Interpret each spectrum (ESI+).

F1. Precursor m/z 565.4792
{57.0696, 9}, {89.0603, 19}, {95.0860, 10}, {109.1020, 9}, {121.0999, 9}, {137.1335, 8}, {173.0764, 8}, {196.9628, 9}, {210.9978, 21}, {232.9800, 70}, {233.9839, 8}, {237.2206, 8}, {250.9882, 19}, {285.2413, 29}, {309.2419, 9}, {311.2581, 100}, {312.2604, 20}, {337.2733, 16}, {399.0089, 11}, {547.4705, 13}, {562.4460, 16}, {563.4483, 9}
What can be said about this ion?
Composition C35H65O5+; not identified further. Class: Glycerolipids. (p = 0.94). tR 11.2 min.
Assigned peaks: 547.4705 C35H63O4+ (H2O lost) | 337.2733 C21H37O3+ | 311.2581 C19H35O3+ | 309.2419 C19H33O3+ | 285.2413 C17H33O3+ | 237.2206 C16H29O+ | 109.1020 C8H13+ | 95.0860 C7H11+ | 57.0696 C4H9+

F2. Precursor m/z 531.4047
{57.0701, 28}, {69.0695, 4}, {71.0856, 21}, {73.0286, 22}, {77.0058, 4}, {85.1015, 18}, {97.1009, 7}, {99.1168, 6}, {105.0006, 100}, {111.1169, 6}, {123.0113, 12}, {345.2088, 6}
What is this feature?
[M+H]+ of C30H58O5S; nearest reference CCCCCCCCCCCCOC(=O)CCSCCC(=O)OCCCCCCC(O)CCCCC, or a close isomer. Chain, branch and double-bond positions are not determined. (Organic acids and derivatives > Carboxylic acids and derivatives). tR 11.3 min.
Assigned peaks: 345.2088 C18H33O4S+ | 123.0113 C3H7O3S+ | 111.1169 C8H15+ | 105.0006 C3H5O2S+ | 99.1168 C7H15+ | 97.1009 C7H13+ | 85.1015 C6H13+ | 77.0058 C2H5OS+ | 73.0286 C3H5O2+ | 71.0856 C5H11+

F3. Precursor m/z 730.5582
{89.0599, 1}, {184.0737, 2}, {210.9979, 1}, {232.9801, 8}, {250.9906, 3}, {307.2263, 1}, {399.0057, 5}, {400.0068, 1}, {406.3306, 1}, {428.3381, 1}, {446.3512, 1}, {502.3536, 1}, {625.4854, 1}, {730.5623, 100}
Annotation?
Not annotated. tR 10.3 min.

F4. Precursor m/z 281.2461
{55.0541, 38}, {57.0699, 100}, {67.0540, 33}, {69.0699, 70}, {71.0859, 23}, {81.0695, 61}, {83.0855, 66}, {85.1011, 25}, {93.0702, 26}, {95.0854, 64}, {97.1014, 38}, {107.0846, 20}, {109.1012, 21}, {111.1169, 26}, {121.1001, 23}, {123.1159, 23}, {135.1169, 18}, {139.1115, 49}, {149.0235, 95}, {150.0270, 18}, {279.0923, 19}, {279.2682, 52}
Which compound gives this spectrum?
Composition C18H33O2+; not identified further. (p = 1.00). tR 9.8 min.
Assigned peaks: 139.1115 C9H15O+ | 135.1169 C10H15+ | 123.1159 C9H15+ | 111.1169 C8H15+ | 109.1012 C8H13+ | 107.0846 C8H11+ | 97.1014 C7H13+ | 95.0854 C7H11+ | 93.0702 C7H9+ | 85.1011 C6H13+ | 83.0855 C6H11+ | 81.0695 C6H9+ | 71.0859 C5H11+ | 69.0699 C5H9+ | 67.0540 C5H7+ | 57.0699 C4H9+ | 55.0541 C4H7+

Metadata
Organism: Taonia atomaria
Instrument: LCMS-qTOF
Preparation in this study: Algal surface extracted for 5 seconds with methanol; analysed by LC-qTOF mass spectrometry.
Sample metadata: extract: methanol, 5 s surface rinse; material: algal surface extract
Title: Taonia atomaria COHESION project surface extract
